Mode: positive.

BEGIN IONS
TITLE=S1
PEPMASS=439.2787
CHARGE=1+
128.032 24 C3H7NNaO3+
201.187 2
203.821 2
206.918 2
247.829 2
263.089 2
299.259 6 C18H35O3+
352.247 21 C18H35NNaO4+ (loss of C3H5NO2)
421.269 4 C21H38N2NaO5+ (loss of H2O)
439.279 100 precursor
END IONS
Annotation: Ion C21H40N2NaO6+, likely [M+Na]+ of C21H40N2O6; structure open. Class: Carboxylic acids and derivatives. Estimated probability 0.95. Retention time: 5.9 min.
Candidates for C21H40N2O6 [M+Na]+, with the chance of each: CCCCCCCCCCCCCC(O)CC(=O)NCC(=O)NC(CO)C(=O)O (in silico): 7%; CC(C)CCCCCCCCCCC(O)CC(=O)NCC(=O)NC(CO)C(=O)O (in silico): 5%; other: 88%

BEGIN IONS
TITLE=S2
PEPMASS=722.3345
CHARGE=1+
70.066 88 C4H8N+
86.097 100 C5H12N+
120.081 88 C8H10N+
130.050 35 C5H8NO3+
147.077 57 C5H11N2O3+
157.134 77 C8H17N2O+
185.129 46 C9H17N2O2+
235.108 59 C12H15N2O3+
258.108 46 C10H16N3O5+
300.156 59 C13H22N3O5+
END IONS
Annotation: Ion C32H48N7O12+, likely [M+H]+ of C32H47N7O12; structure open. Estimated probability 0.95. Retention time: 2.8 min.
Candidates for C32H47N7O12 [M+H]+, with the chance of each: CC(C)CC(NC(=O)C(C)N)C(=O)NC(CC(=O)O)C(=O)NC(Cc1ccccc1)C(=O)NC(CCC(=O)O)C(=O)NC(CCC(N)=O)C(=O)O (in silico): 10%; other: 90%

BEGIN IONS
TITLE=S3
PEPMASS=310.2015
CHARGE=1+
60.081 3
79.055 5 C6H7+
85.029 100 C4H5O2+
93.070 7 C7H9+
121.102 12 C9H13+
149.097 5 C10H13O+
156.012 8
156.077 8
251.128 6 C14H19O4+ (loss of C3H9N)
310.201 31 precursor
END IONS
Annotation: Fragments are those of a acylcarnitine. Mass fits CAR 10:3, C17H27NO4, as [M+H]+. Retention time: 3.8 min.

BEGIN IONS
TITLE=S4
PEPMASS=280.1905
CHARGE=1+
67.055 17 C5H7+
81.070 20 C6H9+
86.097 3 C5H12N+
95.086 23 C7H11+
109.101 13 C8H13+
123.117 8 C9H15+
135.117 3 C10H15+
184.073 3
224.129 39 C12H18NO3+ (loss of C4H8)
280.191 100 precursor
END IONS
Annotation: The ion is C16H26NO3+. Estimated probability 0.99. Retention time: 6.2 min.

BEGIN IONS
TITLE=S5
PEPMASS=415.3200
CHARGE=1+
81.070 36 C6H9+
95.086 59 C7H11+
109.102 35 C8H13+
133.101 26 C10H13+
135.117 26 C10H15+
147.117 34 C11H15+
149.133 28 C11H17+
161.132 48 C12H17+
175.149 23 C13H19+
415.322 100 precursor
END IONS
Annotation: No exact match. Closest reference: Obeticholic acid, CCC1C(O)C2C3CCC(C(C)CCC(=O)O)C3(C)CCC2C2(C)CCC(O)CC12 ([M+H-2H2O]+ 385.3101), shifted by +30.0106 (+CH2O). That gives C27H43O3+. The formula is firmer than the structure. Retention time: 5.2 min.

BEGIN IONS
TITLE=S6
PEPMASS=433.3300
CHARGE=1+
67.055 7 C5H7+
81.070 28 C6H9+
95.086 6 C7H11+
109.101 100 C8H13+
127.112 21 C8H15O+
145.122 15 C8H17O2+
253.196 6
269.190 7
271.206 12 C19H27O+
433.332 12 precursor
END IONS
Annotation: The ion is C27H45O4+. Class: Steroids and steroid derivatives. Estimated probability 0.96. Retention time: 5.0 min.
Candidates for C27H44O4 [M+H]+, with the chance of each: C=C1CCC(O)CC1=CC=C1CCCC2(C)C1CCC2(O)C(C)(O)CCC(O)C(C)C: 6%; C=C1CCC(O)CC1=CC=C1CCCC2(C)C1CCC2(O)C(C)(O)CC(O)CC(C)C: 6%; C=C1C(=CC=C2CCCC3(C)C2CCC3C(C)C(O)CCC(C)(C)O)CC(O)CC1O: 4%; C=C1CCC(O)CC1=CC=C1CCCC2(C)C1CCC2(O)C(C)(O)CCCC(C)(C)O: 3%; other: 81%

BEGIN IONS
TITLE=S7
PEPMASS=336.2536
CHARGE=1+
86.977 3
95.086 5 C7H11+
113.154 3
159.872 3
161.161 4
190.928 3
199.101 3
224.129 58 C12H18NO3+
336.253 100 precursor
END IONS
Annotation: The ion is C20H34NO3+. Estimated probability 0.95. Retention time: 7.7 min.

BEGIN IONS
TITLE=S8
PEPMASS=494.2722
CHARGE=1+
70.065 53 C4H8N+
72.081 26 C4H10N+
86.097 39 C5H12N+
110.071 100 C5H8N3+
141.102 24 C7H13N2O+
169.097 49 C8H13N2O2+
209.104 21 C9H13N4O2+
227.114 68 C9H15N4O3+
265.086 16 C17H13O3+
494.277 31 precursor
END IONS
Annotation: Ion C22H36N7O6+, likely [M+H]+ of C22H35N7O6; structure open. Class: Polypeptides. Estimated probability 0.95. Retention time: 2.6 min.

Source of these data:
Source: Mus musculus
MS platform: Q Exactive
Study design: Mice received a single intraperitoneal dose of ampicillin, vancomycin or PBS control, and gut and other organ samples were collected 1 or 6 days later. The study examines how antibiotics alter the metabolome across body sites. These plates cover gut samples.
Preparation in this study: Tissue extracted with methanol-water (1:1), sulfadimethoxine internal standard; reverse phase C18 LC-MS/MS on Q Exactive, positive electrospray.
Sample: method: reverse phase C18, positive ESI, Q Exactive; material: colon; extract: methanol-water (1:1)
Study: ABX 3D Mouse Plates 1-16
Tags: 3DMouse
